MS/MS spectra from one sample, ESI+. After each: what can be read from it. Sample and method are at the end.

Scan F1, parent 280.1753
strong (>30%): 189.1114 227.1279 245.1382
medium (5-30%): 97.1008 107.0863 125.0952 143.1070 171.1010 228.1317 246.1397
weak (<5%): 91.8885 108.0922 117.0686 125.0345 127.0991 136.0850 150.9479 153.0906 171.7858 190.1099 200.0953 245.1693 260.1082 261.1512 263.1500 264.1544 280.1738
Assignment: Likely formula C12H22O6 ([M+NH4]+, ion C12H26NO6+). Retention 185 s.
Peak assignments: 97.1008: C7H13+ loss of C5H13NO6 | 107.0863: C8H11+ loss of C4H15NO6 | 125.0952: C8H13O+ loss of C4H13NO5 | 143.1070: C8H15O2+ loss of C4H11NO4 | 171.1010: C9H15O3+ loss of C3H11NO3 | 189.1114: C9H17O4+ loss of C3H9NO2 | 227.1279: C12H19O4+ loss of 2 H2O + NH3 | 245.1382: C12H21O5+ loss of H2O + NH3 | 263.1500: C12H23O6+ loss of NH3 | 280.1738: C12H26NO6+ precursor

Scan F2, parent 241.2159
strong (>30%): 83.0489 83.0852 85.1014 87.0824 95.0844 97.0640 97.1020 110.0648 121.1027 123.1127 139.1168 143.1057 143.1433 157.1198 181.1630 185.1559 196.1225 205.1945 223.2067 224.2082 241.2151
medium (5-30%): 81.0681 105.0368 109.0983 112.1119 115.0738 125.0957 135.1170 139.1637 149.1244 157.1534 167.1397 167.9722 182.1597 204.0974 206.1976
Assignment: Ion formula C15H29O2+; adduct and structure open. Retention 425 s.
Peak assignments: 83.0489: C5H7O+ loss of C10H22O | 83.0852: C6H11+ loss of C9H18O2 | 85.1014: C6H13+ loss of C9H16O2 | 95.0844: C7H11+ loss of C8H18O2 | 97.0640: C6H9O+ loss of C9H20O | 97.1020: C7H13+ loss of C8H16O2 | 115.0738: C6H11O2+ loss of C9H18 | 125.0957: C8H13O+ loss of C7H16O | 143.1057: C8H15O2+ loss of C7H14 | 143.1433: C9H19O+ loss of C6H10O | 205.1945: C15H25+ loss of 2 H2O | 223.2067: C15H27O+ loss of H2O | 241.2151: C15H29O2+ precursor

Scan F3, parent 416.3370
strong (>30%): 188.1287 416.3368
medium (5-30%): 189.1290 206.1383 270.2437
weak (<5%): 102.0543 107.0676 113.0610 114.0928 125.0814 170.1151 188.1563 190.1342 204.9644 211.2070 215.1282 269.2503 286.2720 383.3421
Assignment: Likely formula C23H45NO5 ([M+H]+, ion C23H46NO5+). Retention 435 s.
Possible structures for C23H45NO5 [M+H]+ (probability): CCCCCCCCCCCCCC(=O)OCCCNC(=O)C(O)C(C)(C)CO (in silico) (14%) | something else (86%)
Peak assignments: 102.0543: C4H8NO2+ | 188.1287: C9H18NO3+ | 189.1290: C13H17O+ | 206.1383: C9H20NO4+ | 270.2437: C16H32NO2+ loss of C7H14O3 | 416.3368: C23H46NO5+ precursor

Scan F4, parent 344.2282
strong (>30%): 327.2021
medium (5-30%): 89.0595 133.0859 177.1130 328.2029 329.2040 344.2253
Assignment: C14H30O8, seen as [M+NH4]+; assigned to heptaethylene glycol, OCCOCCOCCOCCOCCOCCOCCO. Retention 143 s.
Possible structures for C14H30O8 [M+NH4]+ (probability): heptaethylene glycol, OCCOCCOCCOCCOCCOCCOCCO (94%) | something else (6%)
Peak assignments: 89.0595: C4H9O2+ (piece *CCOCCO) | 133.0859: C6H13O3+ (piece *CCOCCOCCO) | 177.1130: C8H17O4+ (piece *CCOCCOCCOCCO) | 327.2021: C14H31O8+ loss of NH3 | 344.2253: C14H34NO8+ precursor

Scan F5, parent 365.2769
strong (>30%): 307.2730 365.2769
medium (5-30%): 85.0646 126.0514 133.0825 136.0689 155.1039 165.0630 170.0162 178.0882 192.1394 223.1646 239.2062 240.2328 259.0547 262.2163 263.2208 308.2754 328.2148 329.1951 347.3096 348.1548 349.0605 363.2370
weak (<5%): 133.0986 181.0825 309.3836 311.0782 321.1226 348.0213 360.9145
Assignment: Lauramidopropyl betaine, CCCCCCCCCCCC(=O)NCCC[N+](C)(C)CC(=O)[O-] or a close isomer (C19H38N2O3, [M+Na]+). Retention 287 s.
Possible structures for C19H38N2O3 [M+Na]+ (probability): Lauramidopropyl betaine, CCCCCCCCCCCC(=O)NCCC[N+](C)(C)CC(=O)[O-] (100%) | something else (0%)
Peak assignments: 85.0646: C5H9O+ | 126.0514: C4H9NNaO2+ | 155.1039: C7H16NaO2+ | 165.0630: C6H10N2NaO2+ | 181.0825: C8H14NaO3+ loss of C11H24N2 | 192.1394: C12H18NO+ loss of C7H20NNaO2 | 223.1646: C12H24NaO2+ loss of C7H14N2O | 240.2328: C15H30NO+ loss of C4H8NNaO2 | 262.2163: C17H28NO+ loss of C2H10NNaO2 | 365.2769: C19H38N2NaO3+ precursor

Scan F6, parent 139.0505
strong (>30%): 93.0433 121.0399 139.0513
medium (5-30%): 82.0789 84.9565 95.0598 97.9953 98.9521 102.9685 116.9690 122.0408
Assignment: Likely formula C6H6N2O2 ([M+H]+, ion C6H7N2O2+). Retention 52 s.
Possible structures for C6H6N2O2 [M+H]+ (probability): 2-aminonicotinic acid, Nc1ncccc1C(=O)O (30%) | Urocanic acid, O=C(O)C=Cc1cnc[nH]1 (11%) | something else (59%)
Peak assignments: 93.0433: C5H5N2+ loss of CH2O2 | 95.0598: C5H7N2+ loss of CO2 | 121.0399: C6H5N2O+ loss of H2O | 139.0513: C6H7N2O2+ precursor

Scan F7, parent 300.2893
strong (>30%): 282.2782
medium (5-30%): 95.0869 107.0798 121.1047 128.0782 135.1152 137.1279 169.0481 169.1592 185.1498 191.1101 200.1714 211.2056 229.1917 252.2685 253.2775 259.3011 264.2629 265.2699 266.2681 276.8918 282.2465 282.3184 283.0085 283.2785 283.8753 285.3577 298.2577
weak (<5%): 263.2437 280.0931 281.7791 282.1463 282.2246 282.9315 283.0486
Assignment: Ion formula C18H38NO2+; adduct and structure open. Retention 340 s.
Peak assignments: 95.0869: C7H11+ | 135.1152: C10H15+ loss of C8H23NO2 | 169.1592: C11H21O+ loss of C7H17NO | 211.2056: C14H27O+ loss of C4H11NO | 252.2685: C17H34N+ loss of CH4O2 | 282.2782: C18H36NO+ loss of H2O

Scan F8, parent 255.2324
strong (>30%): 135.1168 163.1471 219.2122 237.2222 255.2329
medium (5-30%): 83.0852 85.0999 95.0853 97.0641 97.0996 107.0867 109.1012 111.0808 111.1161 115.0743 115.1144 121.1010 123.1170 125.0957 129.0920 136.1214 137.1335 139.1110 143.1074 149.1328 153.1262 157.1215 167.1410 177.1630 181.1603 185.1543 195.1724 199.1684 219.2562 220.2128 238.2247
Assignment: Ion formula C16H31O2+; adduct and structure open. Retention 446 s.
Peak assignments: 83.0852: C6H11+ loss of C10H20O2 | 85.0999: C6H13+ loss of C10H18O2 | 95.0853: C7H11+ loss of C9H20O2 | 97.0641: C6H9O+ loss of C10H22O | 107.0867: C8H11+ loss of C8H20O2 | 109.1012: C8H13+ loss of C8H18O2 | 111.0808: C7H11O+ loss of C9H20O | 111.1161: C8H15+ loss of C8H16O2 | 115.0743: C6H11O2+ loss of C10H20 | 121.1010: C9H13+ loss of C7H18O2 | 123.1170: C9H15+ loss of C7H16O2 | 125.0957: C8H13O+ loss of C8H18O | 129.0920: C7H13O2+ loss of C9H18 | 135.1168: C10H15+ loss of C6H16O2 | 137.1335: C10H17+ loss of C6H14O2 | 139.1110: C9H15O+ loss of C7H16O | 143.1074: C8H15O2+ loss of C8H16 | 153.1262: C10H17O+ loss of C6H14O | 157.1215: C9H17O2+ loss of C7H14 | 177.1630: C13H21+ loss of C3H10O2 | 185.1543: C11H21O2+ loss of C5H10 | 195.1724: C13H23O+ loss of C3H8O | 199.1684: C12H23O2+ loss of C4H8 | 219.2122: C16H27+ loss of 2 H2O | 237.2222: C16H29O+ loss of H2O | 255.2329: C16H31O2+ precursor

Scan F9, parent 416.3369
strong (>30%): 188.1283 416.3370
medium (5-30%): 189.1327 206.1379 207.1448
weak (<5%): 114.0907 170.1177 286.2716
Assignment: Likely formula C23H45NO5 ([M+H]+, ion C23H46NO5+). Retention 434 s.
Possible structures for C23H45NO5 [M+H]+ (probability): CCCCCCCCCCCCCC(=O)OCCCNC(=O)C(O)C(C)(C)CO (in silico) (14%) | something else (86%)
Peak assignments: 114.0907: C6H12NO+ | 188.1283: C9H18NO3+ | 206.1379: C9H20NO4+ | 416.3370: C23H46NO5+ precursor

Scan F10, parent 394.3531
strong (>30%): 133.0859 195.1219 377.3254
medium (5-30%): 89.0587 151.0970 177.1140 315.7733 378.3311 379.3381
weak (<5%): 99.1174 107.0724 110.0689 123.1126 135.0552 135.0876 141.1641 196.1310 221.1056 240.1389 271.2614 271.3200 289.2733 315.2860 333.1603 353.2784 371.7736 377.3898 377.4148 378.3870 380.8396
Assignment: Likely formula C21H44O5 ([M+NH4]+, ion C21H48NO5+). Likely class: Organooxygen compounds. Retention 435 s.
Possible structures for C21H44O5 [M+NH4]+ (probability): 2-[2-[2-(2-tridecoxyethoxy)ethoxy]ethoxy]ethanol, CCCCCCCCCCCCCOCCOCCOCCOCCO (24%) | 2-[2-[2-[2-(11-methyldodecoxy)ethoxy]ethoxy]ethoxy]ethanol, CC(C)CCCCCCCCCCOCCOCCOCCOCCO (10%) | CCCCCCCCCC(C)CCOCCOCCOCCOCCO (in silico) (3%) | something else (63%)
Peak assignments: 151.0970: C6H15O4+ | 195.1219: C8H19O5+ loss of C13H29N | 377.3254: C21H45O5+ loss of NH3

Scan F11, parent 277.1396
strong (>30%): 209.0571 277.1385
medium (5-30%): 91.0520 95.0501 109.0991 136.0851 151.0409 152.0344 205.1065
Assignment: Not annotated. Retention 305 s.

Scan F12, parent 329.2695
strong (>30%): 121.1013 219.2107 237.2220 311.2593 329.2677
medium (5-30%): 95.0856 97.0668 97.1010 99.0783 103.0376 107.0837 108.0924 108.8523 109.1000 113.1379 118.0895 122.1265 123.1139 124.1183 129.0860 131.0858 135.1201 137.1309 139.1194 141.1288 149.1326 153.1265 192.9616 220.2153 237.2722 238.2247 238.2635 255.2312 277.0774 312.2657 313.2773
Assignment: Ion formula C19H37O4+; adduct and structure open. Retention 421 s.
Peak assignments: 95.0856: C7H11+ | 97.1010: C7H13+ | 103.0376: C4H7O3+ | 109.1000: C8H13+ | 121.1013: C9H13+ | 131.0858: C10H11+ loss of C9H26O4 | 137.1309: C10H17+ loss of C9H20O4 | 149.1326: C11H17+ loss of C8H20O4 | 153.1265: C10H17O+ loss of C9H20O3 | 219.2107: C16H27+ loss of C3H10O4 | 237.2220: C16H29O+ loss of C3H8O3 | 255.2312: C16H31O2+ loss of C3H6O2 | 311.2593: C19H35O3+ loss of H2O | 329.2677: C19H37O4+ precursor

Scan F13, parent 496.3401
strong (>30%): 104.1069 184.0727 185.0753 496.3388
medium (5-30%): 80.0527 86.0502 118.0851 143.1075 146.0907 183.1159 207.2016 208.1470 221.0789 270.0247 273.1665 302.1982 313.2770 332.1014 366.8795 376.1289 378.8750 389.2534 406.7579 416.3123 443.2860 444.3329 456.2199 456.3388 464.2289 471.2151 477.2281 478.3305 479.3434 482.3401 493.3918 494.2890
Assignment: Fragments are those of a lysophosphatidylcholine. Mass fits LPC 16:0, C24H50NO7P, as [M+H]+. The spectrum gives chain length, not branching or attachment site. Retention 364 s.
Peak assignments: 104.1069: C5H14NO+ | 118.0851: C5H12NO2+ | 143.1075: C8H15O2+ | 184.0727: C5H15NO4P+ | 221.0789: C12H13O4+ | 478.3305: C24H49NO6P+ loss of H2O | 496.3388: C24H51NO7P+ precursor

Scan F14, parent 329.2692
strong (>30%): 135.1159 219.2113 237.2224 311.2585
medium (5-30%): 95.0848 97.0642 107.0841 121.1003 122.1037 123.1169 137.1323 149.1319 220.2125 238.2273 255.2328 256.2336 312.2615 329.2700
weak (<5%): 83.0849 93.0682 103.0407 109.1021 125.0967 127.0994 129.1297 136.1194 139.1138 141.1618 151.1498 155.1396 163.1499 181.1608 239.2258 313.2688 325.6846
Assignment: Ion formula C19H37O4+; adduct and structure open. Retention 420 s.
Peak assignments: 95.0848: C7H11+ | 97.0642: C6H9O+ | 107.0841: C8H11+ | 121.1003: C9H13+ | 123.1169: C9H15+ | 135.1159: C10H15+ loss of C9H22O4 | 137.1323: C10H17+ loss of C9H20O4 | 149.1319: C11H17+ loss of C8H20O4 | 219.2113: C16H27+ loss of C3H10O4 | 237.2224: C16H29O+ loss of C3H8O3 | 255.2328: C16H31O2+ loss of C3H6O2 | 311.2585: C19H35O3+ loss of H2O | 329.2700: C19H37O4+ precursor

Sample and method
Species: Homo sapiens
Acquired on: maXis
Clinical group: healthy
Time: week 5.5
Treatment: common beauty products applied
Method: C18 positive ESI, maXis Q-TOF
Material: skin swab, Face
Dataset: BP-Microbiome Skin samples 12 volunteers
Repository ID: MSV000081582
